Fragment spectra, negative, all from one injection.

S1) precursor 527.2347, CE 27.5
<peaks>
527.2345 ... 999 "precursor"
365.1816 ... 230 "C16H29O9- loss of C6H10O5"
59.0138 ... 200 "C2H3O2-"
71.0139 ... 142 "C3H3O2-"
101.0245 ... 116 "C4H5O3-"
89.0245 ... 76 "C3H5O3-"
85.0296 ... 60 "C4H5O2-"
113.0246 ... 51 "C5H5O3-"
347.1713 ... 29 "C16H27O8- loss of C6H12O6"
83.0139 ... 25 "C4H3O2-"
73.0295 ... 23 "C3H5O2-"
70.0521 ... 21
119.0350 ... 19 "C4H7O4-"
203.1285 ... 16 "C10H19O4-"
72.9931 ... 15 "C2HO3-"
57.0345 ... 13 "C3H5O-"
87.0092 ... 12 "C3H3O3-"
111.0091 ... 12 "C5H3O3-"
95.0139 ... 11 "C5H3O2-"
161.0455 ... 11 "C6H9O5-"
99.0086 ... 9
157.1234 ... 9
399.0529 ... 9
58.0057 ... 8
344.1358 ... 8
366.1832 ... 8
394.2843 ... 7
457.8976 ... 7
</peaks>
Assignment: The ion is C22H39O14-. Estimated probability 1.00.

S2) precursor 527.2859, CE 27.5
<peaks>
527.2869 ... 999 "precursor"
277.2173 ... 626 "C18H29O2-"
113.0245 ... 374 "C5H5O3-"
85.0296 ... 284 "C4H5O2-"
71.0139 ... 251 "C3H3O2-"
75.0088 ... 217 "C2H3O3-"
59.0139 ... 159 "C2H3O2-"
99.0089 ... 117 "C4H3O3-"
249.0615 ... 101 "C9H13O8-"
87.0088 ... 88 "C3H3O3-"
267.0726 ... 81 "C9H15O9-"
72.9931 ... 70 "C2HO3-"
95.0141 ... 62 "C5H3O2-"
89.0244 ... 51 "C3H5O3-"
509.2750 ... 41 "C27H41O9- loss of H2O"
175.0242 ... 39 "C6H7O6-"
80.9653 ... 34
103.0037 ... 31 "C3H3O4-"
278.2211 ... 31
57.0345 ... 28 "C3H5O-"
61.9884 ... 27
73.0294 ... 27 "C3H5O2-"
115.0040 ... 23
68.9984 ... 22
129.0184 ... 20
177.9476 ... 20
277.0267 ... 20
146.1677 ... 17
</peaks>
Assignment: Ion C27H43O10-, likely [M-H]- of C27H44O10; structure open. Estimated probability 0.99.
Ranked candidates for C27H44O10 [M-H]-: CCC=CCC=CCC=CCCCCCCCC(=O)OCC(O)COC1OC(C(=O)O)C(O)C(O)C1O (in silico) (15%) | CCC=CCC=CCC=CCCCCCCCC(=O)OCC(CO)OC1OC(C(=O)O)C(O)C(O)C1O (in silico) (3%) | something else (82%)

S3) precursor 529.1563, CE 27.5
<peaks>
99.0452 ... 999 "C5H7O2-"
57.0345 ... 962 "C3H5O-"
59.0138 ... 688 "C2H3O2-"
125.0245 ... 583 "C6H5O3-"
101.0245 ... 371 "C4H5O3-"
323.1136 ... 294 "C16H19O7-"
71.0138 ... 251 "C3H3O2-"
119.0503 ... 176 "C8H7O-"
281.1030 ... 158 "C14H17O6-"
73.0295 ... 152 "C3H5O2-"
89.0246 ... 126 "C3H5O3-"
113.0245 ... 120 "C5H5O3-"
341.1247 ... 120 "C16H21O8- loss of C7H8O6"
80.9653 ... 103
61.9884 ... 85
83.0139 ... 80 "C4H3O2-"
85.0295 ... 63 "C4H5O2-"
161.0459 ... 57 "C6H9O5-"
128.0354 ... 52
81.0347 ... 49 "C5H5O-"
119.0351 ... 44 "C4H7O4-"
383.1325 ... 38
137.0607 ... 37
120.0458 ... 32
157.0134 ... 30
99.0089 ... 29
87.0092 ... 28
143.0351 ... 27
</peaks>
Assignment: Ion C23H29O14-, likely [M-H]- of C23H30O14; structure open. Estimated probability 0.95.

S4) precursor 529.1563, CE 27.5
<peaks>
57.0345 ... 999 "C3H5O-"
99.0452 ... 802 "C5H7O2-"
125.0245 ... 607 "C6H5O3-"
59.0138 ... 584 "C2H3O2-"
323.1136 ... 308 "C16H19O7-"
101.0245 ... 288 "C4H5O3-"
71.0137 ... 206 "C3H3O2-"
119.0503 ... 199 "C8H7O-"
281.1034 ... 152 "C14H17O6-"
341.1241 ... 147 "C16H21O8- loss of C7H8O6"
113.0245 ... 127 "C5H5O3-"
73.0294 ... 97 "C3H5O2-"
89.0242 ... 86 "C3H5O3-"
85.0295 ... 60 "C4H5O2-"
143.0349 ... 58 "C6H7O4-"
83.0139 ... 56 "C4H3O2-"
81.0343 ... 36
205.0865 ... 36
161.0453 ... 34
383.1338 ... 31
299.1137 ... 30
99.0083 ... 29
119.0352 ... 26
223.1331 ... 26
95.0141 ... 23
190.8141 ... 22
418.3937 ... 22
55.9725 ... 20
</peaks>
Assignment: Ion C23H29O14-, likely [M-H]- of C23H30O14; structure open. Estimated probability 0.95.

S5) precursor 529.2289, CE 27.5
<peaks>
99.0452 ... 999 "C5H7O2-"
59.0138 ... 836 "C2H3O2-"
57.0345 ... 647 "C3H5O-"
125.0245 ... 499 "C6H5O3-"
71.0138 ... 417 "C3H3O2-"
385.1866 ... 414 "C19H29O8- loss of C6H8O4"
101.0244 ... 385 "C4H5O3-"
89.0245 ... 313 "C3H5O3-"
113.0246 ... 275 "C5H5O3-"
367.1761 ... 203 "C19H27O7- loss of C6H10O5"
161.0458 ... 164 "C6H9O5-"
205.1229 ... 134 "C13H17O2-"
179.0561 ... 128 "C6H11O6-"
85.0295 ... 124 "C4H5O2-"
119.0351 ... 113 "C4H7O4-"
73.0294 ... 87 "C3H5O2-"
388.1232 ... 72
143.0354 ... 68 "C6H7O4-"
427.1966 ... 62
529.2348 ... 55 "precursor"
341.1245 ... 43 "C16H21O8- loss of C9H16O4"
312.1072 ... 42
386.1894 ... 38
95.0137 ... 34
81.0345 ... 33
153.0926 ... 30
311.1037 ... 30
174.0168 ... 29
</peaks>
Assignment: The ion is C25H37O12-. Estimated probability 1.00.

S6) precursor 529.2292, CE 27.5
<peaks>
99.0452 ... 999 "C5H7O2-"
59.0138 ... 733 "C2H3O2-"
57.0345 ... 601 "C3H5O-"
125.0245 ... 517 "C6H5O3-"
153.0922 ... 271 "C9H13O2-"
205.1233 ... 209 "C13H17O2-"
71.0138 ... 201 "C3H3O2-"
367.1761 ... 201 "C19H27O7- loss of C6H10O5"
385.1869 ... 200 "C19H29O8- loss of C6H8O4"
101.0245 ... 192 "C4H5O3-"
113.0246 ... 124 "C5H5O3-"
152.0843 ... 114 "C9H12O2-•"
223.1339 ... 97 "C13H19O3-"
427.1956 ... 88
85.0297 ... 83 "C4H5O2-"
89.0245 ... 82 "C3H5O3-"
161.0456 ... 76 "C6H9O5-"
143.0351 ... 54 "C6H7O4-"
151.0768 ... 48 "C9H11O2-"
485.2407 ... 38
73.0295 ... 37
529.2285 ... 37 "precursor"
174.0172 ... 30
83.0139 ... 28
138.0689 ... 28
61.9882 ... 27
81.0345 ... 27
95.0141 ... 25
</peaks>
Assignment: The ion is C25H37O12-. Estimated probability 1.00.

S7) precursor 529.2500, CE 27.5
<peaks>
469.2293 ... 999 "C20H37O12- loss of C2H4O2"
59.0138 ... 944 "C2H3O2-"
101.0245 ... 806 "C4H5O3-"
163.0613 ... 745
71.0138 ... 649 "C3H3O2-"
73.0295 ... 392 "C3H5O2-"
89.0245 ... 379 "C3H5O3-"
85.0296 ... 370 "C4H5O2-"
125.0245 ... 255 "C6H5O3-"
323.1706 ... 215
113.0246 ... 212 "C5H5O3-"
103.0402 ... 183 "C4H7O3-"
143.0352 ... 168 "C6H7O4-"
119.0351 ... 158 "C4H7O4-"
99.0452 ... 148 "C5H7O2-"
205.0714 ... 136
83.0138 ... 134 "C4H3O2-"
57.0345 ... 129 "C3H5O-"
87.0088 ... 127 "C3H3O3-"
161.0456 ... 106 "C6H9O5-"
223.1339 ... 106
265.0924 ... 106
97.0297 ... 75 "C5H5O2-"
115.0400 ... 72 "C5H7O3-"
470.2295 ... 72
247.0815 ... 69
95.0137 ... 67 "C5H3O2-"
145.0504 ... 62 "C6H9O4-"
</peaks>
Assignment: Level 3: related to the [M+HCOO]- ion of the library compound, CC(C)CCC(O)CCOC1OC(CO)C(O)C(O)C1OC1OC(CO)C(O)C(O)C1O, with +CH2 (+14.0157 Da). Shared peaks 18, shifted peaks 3. Ion C22H41O14-, neutral C21H40O12. The scaffold is a hypothesis. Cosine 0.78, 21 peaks.

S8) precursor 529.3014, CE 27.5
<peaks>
293.2124 ... 999 "C18H29O3-"
275.2015 ... 415 "C18H27O2-"
253.0929 ... 372 "C9H17O8-"
235.1703 ... 269 "C15H23O2-"
59.0138 ... 104 "C2H3O2-"
101.0246 ... 85 "C4H5O3-"
71.0139 ... 77 "C3H3O2-"
294.2150 ... 76
89.0245 ... 72 "C3H5O3-"
161.0459 ... 42 "C6H9O5-"
113.0245 ... 36
195.1392 ... 35
276.2042 ... 31
223.1338 ... 29
119.0349 ... 27
171.1026 ... 23
231.2115 ... 22
61.9882 ... 19
236.1739 ... 18
179.0569 ... 17
85.0297 ... 15
73.0293 ... 13
254.0959 ... 12
</peaks>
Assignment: The ion is C27H45O10-. Estimated probability 0.98.

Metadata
Source given for the study: Allium macrostemon
Instrument: Q Exactive
Study: Reference metabolome of Allium macrostemon, several tissues, redundant spectra removed
